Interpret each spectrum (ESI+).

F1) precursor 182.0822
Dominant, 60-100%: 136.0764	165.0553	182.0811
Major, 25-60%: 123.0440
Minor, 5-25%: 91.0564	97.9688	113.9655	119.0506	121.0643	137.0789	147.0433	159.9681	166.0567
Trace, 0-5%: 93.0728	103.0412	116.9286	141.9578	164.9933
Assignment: [M+H]+ of Tyrosine (C9H11NO3); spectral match. c1cc(CC(N)C(=O)O)ccc1O Regioisomers cannot be ruled out by MS2. Class: Organic acids and derivatives / Carboxylic acids and derivatives. Retention time: 0.5 min.
Annotated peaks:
  121.0643 = C8H9O+
  123.0440 = C7H7O2+
  136.0764 = C8H10NO+
  147.0433 = C9H7O2+
  165.0553 = C9H9O3+
  182.0811 = C9H12NO3+ (precursor)

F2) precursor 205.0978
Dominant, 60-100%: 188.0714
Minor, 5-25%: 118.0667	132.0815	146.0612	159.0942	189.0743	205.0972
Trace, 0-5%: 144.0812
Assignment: Neutral formula C11H12N2O2 ([M+H]+); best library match Tryptophan, SMILES NC(Cc1c[nH]c2ccccc12)C(=O)O. The spectrum does not separate it from O=C(O)CNCc1c[nH]c2ccccc12. (Indoles and derivatives). Retention time: 1.9 min.
Annotated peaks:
  132.0815 = C9H10N+
  144.0812 = C10H10N+
  188.0714 = C11H10NO2+
  205.0972 = C11H13N2O2+ (precursor)

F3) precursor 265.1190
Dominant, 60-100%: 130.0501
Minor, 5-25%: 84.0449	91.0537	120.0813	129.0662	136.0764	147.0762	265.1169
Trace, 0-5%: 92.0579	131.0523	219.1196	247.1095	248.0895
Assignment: [M+H]+, C13H16N2O4, c1ccccc1CC(=O)NC(CCC(N)=O)C(=O)O, Phenylacetylglutamine [level 2]. (Carboxylic acids and derivatives). Retention time: 2.3 min.
Annotated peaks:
  84.0449 = C4H6NO+
  91.0537 = C7H7+ benzyl/tropylium
  129.0662 = C5H9N2O2+
  130.0501 = C5H8NO3+ from *C(CCC(N)=O)C(=O)O
  136.0764 = C8H10NO+ from *NC(=O)Cc1ccccc1
  147.0762 = C5H11N2O3+ from *NC(CCC(N)=O)C(=O)O
  265.1169 = C13H17N2O4+ (precursor)

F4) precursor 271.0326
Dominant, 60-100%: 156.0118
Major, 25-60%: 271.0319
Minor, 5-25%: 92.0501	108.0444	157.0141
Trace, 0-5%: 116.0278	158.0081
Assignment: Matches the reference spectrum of sulfamethizole. Formula C9H10N4O2S2, ion [M+H]+, structure N(c1nnc(C)s1)S(=O)(=O)c1ccc(N)cc1. Compound class: Benzene and substituted derivatives. Retention time: 2.6 min.
Annotated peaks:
  92.0501 = C6H6N+ from *c1ccc(N)cc1
  108.0444 = C6H6NO+
  116.0278 = C3H6N3S+
  156.0118 = C6H6NO2S+ from *S(=O)(=O)c1ccc(N)cc1
  158.0081 = C6H8NS2+
  271.0319 = C9H11N4O2S2+ (precursor)

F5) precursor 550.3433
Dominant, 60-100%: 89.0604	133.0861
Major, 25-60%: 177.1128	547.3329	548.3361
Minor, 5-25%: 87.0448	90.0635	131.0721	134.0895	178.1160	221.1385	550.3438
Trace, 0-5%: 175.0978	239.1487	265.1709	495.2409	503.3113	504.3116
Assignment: C23H52NO13+; most likely C23H48O13 as [M+NH4]+. No structure assigned. Class: Organooxygen compounds. Retention time: 2.9 min.
Candidates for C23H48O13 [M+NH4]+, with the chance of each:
  OCCOCCOCCOCCOCCOCCOCCOCCOCCOCCOCCOCO (in silico) (0.06)
  OCCOCCOCCOCCOCCOCCOCCOCCOCCOCCOCC(O)CO (in silico) (0.05)
  something else (0.89)
Annotated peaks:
  87.0448 = C4H7O2+
  89.0604 = C4H9O2+
  133.0861 = C6H13O3+
  177.1128 = C8H17O4+
  221.1385 = C10H21O5+
  550.3438 = C23H52NO13+ (precursor)

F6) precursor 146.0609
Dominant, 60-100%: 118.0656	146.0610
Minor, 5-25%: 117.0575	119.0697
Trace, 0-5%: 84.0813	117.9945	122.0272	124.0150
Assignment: The ion is C9H8NO+. Retention time: 3.0 min.
Annotated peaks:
  117.0575 = C8H7N+•
  118.0656 = C8H8N+
  146.0610 = C9H8NO+ (precursor)

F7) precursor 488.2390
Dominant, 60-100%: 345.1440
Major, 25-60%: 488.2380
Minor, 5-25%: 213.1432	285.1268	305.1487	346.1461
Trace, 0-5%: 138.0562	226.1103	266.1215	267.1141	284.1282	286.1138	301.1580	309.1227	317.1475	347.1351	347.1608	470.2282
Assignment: The ion is C25H34N3O7+. Retention time: 3.7 min.
Annotated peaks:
  266.1215 = C10H20NO7+
  305.1487 = C16H21N2O4+
  345.1440 = C18H21N2O5+
  470.2282 = C25H32N3O6+
  488.2380 = C25H34N3O7+ (precursor)

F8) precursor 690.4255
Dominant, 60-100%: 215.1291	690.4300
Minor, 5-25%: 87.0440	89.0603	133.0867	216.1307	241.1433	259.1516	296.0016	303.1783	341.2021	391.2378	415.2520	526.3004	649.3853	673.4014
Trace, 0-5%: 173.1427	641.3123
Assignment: The ion is C31H64NO15+. Retention time: 4.0 min.
Annotated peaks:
  87.0440 = C4H7O2+
  89.0603 = C4H9O2+
  215.1291 = C14H17NO+•
  241.1433 = C13H21O4+
  303.1783 = C15H27O6+
  415.2520 = C18H39O10+
  673.4014 = C31H61O15+
  690.4300 = C31H64NO15+ (precursor)

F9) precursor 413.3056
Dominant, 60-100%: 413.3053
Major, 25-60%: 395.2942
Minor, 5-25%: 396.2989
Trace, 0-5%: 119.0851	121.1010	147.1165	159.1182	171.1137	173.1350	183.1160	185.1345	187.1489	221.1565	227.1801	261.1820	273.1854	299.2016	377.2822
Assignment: The ion is C27H41O3+. Retention time: 4.4 min.
Annotated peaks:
  119.0851 = C9H11+
  121.1010 = C9H13+
  147.1165 = C11H15+
  183.1160 = C14H15+
  187.1489 = C14H19+
  227.1801 = C17H23+
  273.1854 = C18H25O2+
  299.2016 = C20H27O2+
  377.2822 = C27H37O+
  395.2942 = C27H39O2+
  413.3053 = C27H41O3+ (precursor)

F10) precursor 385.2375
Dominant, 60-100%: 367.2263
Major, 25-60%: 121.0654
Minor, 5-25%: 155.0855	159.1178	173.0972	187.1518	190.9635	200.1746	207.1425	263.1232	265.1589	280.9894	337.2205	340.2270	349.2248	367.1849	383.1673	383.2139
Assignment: The ion is C24H33O4+. Retention time: 4.6 min.
Annotated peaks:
  121.0654 = C8H9O+
  155.0855 = C12H11+
  265.1589 = C19H21O+
  367.2263 = C24H31O3+

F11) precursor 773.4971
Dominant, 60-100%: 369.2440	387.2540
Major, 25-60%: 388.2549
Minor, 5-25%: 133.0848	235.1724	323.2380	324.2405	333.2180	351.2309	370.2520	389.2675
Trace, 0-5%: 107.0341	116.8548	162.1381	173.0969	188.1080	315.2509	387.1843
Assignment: The ion is C48H69O8+. Class: Steroids and steroid derivatives. Retention time: 4.8 min.
Annotated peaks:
  315.2509 = C18H35O4+
  323.2380 = C23H31O+
  351.2309 = C24H31O2+
  369.2440 = C24H33O3+
  387.2540 = C24H35O4+
  389.2675 = C24H37O4+

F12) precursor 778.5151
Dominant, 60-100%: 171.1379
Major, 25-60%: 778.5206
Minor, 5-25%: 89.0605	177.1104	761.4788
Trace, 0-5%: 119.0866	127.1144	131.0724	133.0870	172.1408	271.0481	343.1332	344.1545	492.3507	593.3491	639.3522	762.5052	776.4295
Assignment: The ion is C36H76NO16+. Another ion of the same compound would help confirm this. Retention time: 5.1 min.
Annotated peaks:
  89.0605 = C4H9O2+
  171.1379 = C10H19O2+
  778.5206 = C36H76NO16+ (precursor)

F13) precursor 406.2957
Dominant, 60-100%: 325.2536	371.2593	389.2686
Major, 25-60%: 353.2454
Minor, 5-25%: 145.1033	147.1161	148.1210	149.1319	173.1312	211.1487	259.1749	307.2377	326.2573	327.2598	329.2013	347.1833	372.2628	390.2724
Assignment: C24H40NO4+; most likely C24H36O4 as [M+NH4]+. No structure assigned. Class: Steroids and steroid derivatives. Retention time: 5.2 min.
Candidates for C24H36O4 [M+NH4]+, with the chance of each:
  3,12-Diketocholanic acid, CC(CCC(=O)O)C1CCC2C3CCC4CC(=O)CCC4(C)C3CC(=O)C12C (0.40)
  3,7-Diketocholanic acid, CC(CCC(=O)O)C1CCC2C3C(=O)CC4CC(=O)CCC4(C)C3CCC12C (0.03)
  something else (0.57)
Annotated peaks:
  147.1161 = C11H15+
  149.1319 = C11H17+
  173.1312 = C13H17+
  211.1487 = C16H19+
  325.2536 = C23H33O+
  353.2454 = C24H33O2+
  371.2593 = C24H35O3+
  389.2686 = C24H37O4+

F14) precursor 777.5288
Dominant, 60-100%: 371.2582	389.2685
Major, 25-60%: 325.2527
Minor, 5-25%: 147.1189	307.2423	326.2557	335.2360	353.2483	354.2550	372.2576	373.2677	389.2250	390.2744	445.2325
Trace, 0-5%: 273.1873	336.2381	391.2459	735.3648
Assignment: The ion is C48H73O8+. Class: Steroids and steroid derivatives. Retention time: 5.2 min.
Annotated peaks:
  307.2423 = C23H31+
  325.2527 = C23H33O+
  335.2360 = C24H31O+
  353.2483 = C24H33O2+
  354.2550 = C24H34O2+•
  371.2582 = C24H35O3+
  389.2250 = C30H29+
  389.2685 = C24H37O4+
  391.2459 = C23H35O5+

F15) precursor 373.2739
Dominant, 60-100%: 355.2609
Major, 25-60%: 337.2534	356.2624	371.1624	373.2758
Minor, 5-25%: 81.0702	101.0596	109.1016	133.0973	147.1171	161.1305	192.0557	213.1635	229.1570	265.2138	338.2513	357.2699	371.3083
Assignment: The ion is C24H37O3+. Class: Steroids and steroid derivatives. Retention time: 5.4 min.
Annotated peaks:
  81.0702 = C6H9+
  101.0596 = C5H9O2+
  109.1016 = C8H13+
  147.1171 = C11H15+
  213.1635 = C16H21+
  229.1570 = C16H21O+
  337.2534 = C24H33O+
  355.2609 = C24H35O2+
  373.2758 = C24H37O3+ (precursor)

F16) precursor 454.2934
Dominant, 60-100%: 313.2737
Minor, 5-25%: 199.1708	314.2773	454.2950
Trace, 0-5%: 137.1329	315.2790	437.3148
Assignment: lysophosphatidylethanolamine; LPE 16:0; C21H44NO7P; [M+H]+. Retention time: 5.7 min.
Annotated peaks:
  313.2737 = C19H37O3+
  454.2950 = C21H45NO7P+ (precursor)

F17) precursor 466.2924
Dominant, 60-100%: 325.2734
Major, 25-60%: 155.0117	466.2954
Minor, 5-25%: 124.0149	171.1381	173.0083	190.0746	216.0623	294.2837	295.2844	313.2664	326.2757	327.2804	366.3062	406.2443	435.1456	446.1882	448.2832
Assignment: LPE 17:1, C22H44NO7P, [M+H]+; lysophosphatidylethanolamine by its class-specific fragments. Retention time: 5.8 min.
Annotated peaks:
  124.0149 = C2H7NO3P+
  171.1381 = C10H19O2+
  216.0623 = C5H15NO6P+
  325.2734 = C20H37O3+
  448.2832 = C22H43NO6P+
  466.2954 = C22H45NO7P+ (precursor)

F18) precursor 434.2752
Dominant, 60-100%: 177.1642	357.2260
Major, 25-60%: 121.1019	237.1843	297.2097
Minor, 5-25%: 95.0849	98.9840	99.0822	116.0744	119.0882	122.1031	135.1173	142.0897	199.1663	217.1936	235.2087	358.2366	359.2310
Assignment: The ion is C21H40NO8+. Class: Carboxylic acids and derivatives. Retention time: 5.8 min.
Annotated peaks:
  95.0849 = C7H11+
  121.1019 = C9H13+
  135.1173 = C10H15+
  177.1642 = C13H21+
  217.1936 = C16H25+
  237.1843 = C15H25O2+
  297.2097 = C20H27NO+•
  357.2260 = C19H33O6+

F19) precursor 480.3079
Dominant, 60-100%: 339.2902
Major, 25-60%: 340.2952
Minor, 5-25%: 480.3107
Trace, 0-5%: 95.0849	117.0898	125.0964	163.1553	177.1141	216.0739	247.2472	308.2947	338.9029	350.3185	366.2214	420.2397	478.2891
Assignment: Fragments are those of a lysophosphatidylethanolamine. Mass fits LPE 18:1, C23H46NO7P, as [M+H]+. Retention time: 5.9 min.
Annotated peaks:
  339.2902 = C21H39O3+
  480.3107 = C23H47NO7P+ (precursor)

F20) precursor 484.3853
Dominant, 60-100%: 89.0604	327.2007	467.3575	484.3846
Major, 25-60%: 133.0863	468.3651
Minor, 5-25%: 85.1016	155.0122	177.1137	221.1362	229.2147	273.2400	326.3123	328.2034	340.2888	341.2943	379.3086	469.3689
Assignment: The ion is C24H54NO8+. Class: Organooxygen compounds. Retention time: 5.9 min.
Annotated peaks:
  85.1016 = C6H13+
  89.0604 = C4H9O2+
  133.0863 = C6H13O3+
  177.1137 = C11H15NO+•
  229.2147 = C14H29O2+
  327.2007 = C14H31O8+
  467.3575 = C24H51O8+
  484.3846 = C24H54NO8+ (precursor)

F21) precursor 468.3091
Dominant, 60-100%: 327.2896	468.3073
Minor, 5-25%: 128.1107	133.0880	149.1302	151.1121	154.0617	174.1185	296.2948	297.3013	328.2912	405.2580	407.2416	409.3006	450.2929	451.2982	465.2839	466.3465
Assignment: lysophosphatidylethanolamine; LPE 17:0; C22H46NO7P; [M+H]+. Retention time: 6.1 min.
Annotated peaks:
  151.1121 = C10H15O+
  154.0617 = C4H13NO3P+
  296.2948 = C19H38NO+
  327.2896 = C20H39O3+
  468.3073 = C22H47NO7P+ (precursor)

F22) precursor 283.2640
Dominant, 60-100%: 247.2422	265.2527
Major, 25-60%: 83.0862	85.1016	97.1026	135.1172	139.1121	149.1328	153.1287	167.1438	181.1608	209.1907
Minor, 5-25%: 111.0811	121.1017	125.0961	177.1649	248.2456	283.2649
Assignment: The ion is C18H35O2+. Retention time: 6.5 min.
Annotated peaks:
  83.0862 = C6H11+
  85.1016 = C6H13+
  111.0811 = C7H11O+
  121.1017 = C9H13+
  125.0961 = C8H13O+
  135.1172 = C10H15+
  139.1121 = C9H15O+
  149.1328 = C11H17+
  209.1907 = C14H25O+
  247.2422 = C18H31+
  265.2527 = C18H33O+
  283.2649 = C18H35O2+ (precursor)

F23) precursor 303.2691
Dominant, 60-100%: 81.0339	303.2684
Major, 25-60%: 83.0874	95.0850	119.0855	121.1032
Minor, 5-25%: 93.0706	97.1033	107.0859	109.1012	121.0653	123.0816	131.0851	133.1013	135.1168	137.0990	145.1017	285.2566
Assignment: The ion is C21H35O+. Retention time: 7.3 min.
Candidates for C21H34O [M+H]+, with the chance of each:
  2-[(8Z,11Z)-heptadeca-8,11-dienyl]furan, CCCCCC=CCC=CCCCCCCCc1ccco1 (0.11)
  something else (0.89)
Annotated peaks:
  81.0339 = C5H5O+
  93.0706 = C7H9+
  95.0850 = C7H11+
  107.0859 = C8H11+
  109.1012 = C8H13+
  119.0855 = C9H11+
  121.0653 = C8H9O+
  131.0851 = C10H11+
  133.1013 = C10H13+
  135.1168 = C10H15+
  145.1017 = C11H13+
  285.2566 = C21H33+
  303.2684 = C21H35O+ (precursor)

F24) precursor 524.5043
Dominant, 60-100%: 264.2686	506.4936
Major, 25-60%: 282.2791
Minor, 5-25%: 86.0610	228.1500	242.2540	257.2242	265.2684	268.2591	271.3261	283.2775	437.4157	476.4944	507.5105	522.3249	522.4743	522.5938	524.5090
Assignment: Head-group and chain ions give ceramide: Cer 18:1;O2/15:0, C33H65NO3, [M+H]+. Retention time: 9.5 min.
Annotated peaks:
  257.2242 = C19H29+
  264.2686 = C18H34N+
  282.2791 = C18H36NO+
  506.4936 = C33H64NO2+

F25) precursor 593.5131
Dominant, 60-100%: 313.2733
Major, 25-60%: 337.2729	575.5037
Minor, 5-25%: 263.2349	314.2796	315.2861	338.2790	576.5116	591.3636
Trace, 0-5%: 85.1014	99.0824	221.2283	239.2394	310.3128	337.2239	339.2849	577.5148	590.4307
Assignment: C37H69O5+; most likely C37H68O5 as [M+H]+. No structure assigned. Class: Glycerolipids. Retention time: 9.7 min.
Annotated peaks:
  263.2349 = C18H31O+
  313.2733 = C19H37O3+
  337.2729 = C21H37O3+
  575.5037 = C37H67O4+
  576.5116 = C37H68O4+•

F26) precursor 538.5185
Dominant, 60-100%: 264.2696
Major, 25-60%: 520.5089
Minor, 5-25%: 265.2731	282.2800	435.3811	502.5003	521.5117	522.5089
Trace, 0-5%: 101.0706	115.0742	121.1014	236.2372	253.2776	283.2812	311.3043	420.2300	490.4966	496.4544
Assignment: Fragments are those of a ceramide. Mass fits Cer 18:1;O2/16:0, C34H67NO3, as [M+H]+. Retention time: 9.9 min.
Annotated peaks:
  264.2696 = C18H34N+
  282.2800 = C18H36NO+
  502.5003 = C34H64NO+
  520.5089 = C34H66NO2+

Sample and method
Species: Homo sapiens
Instrument: maXis
Study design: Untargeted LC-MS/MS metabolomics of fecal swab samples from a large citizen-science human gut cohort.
Clinical group: unhealthy (not otherwise specified)
Extract: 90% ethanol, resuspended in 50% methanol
Material: feces
Study: AmericanGut3K dataset
Tags: Fecal
MassIVE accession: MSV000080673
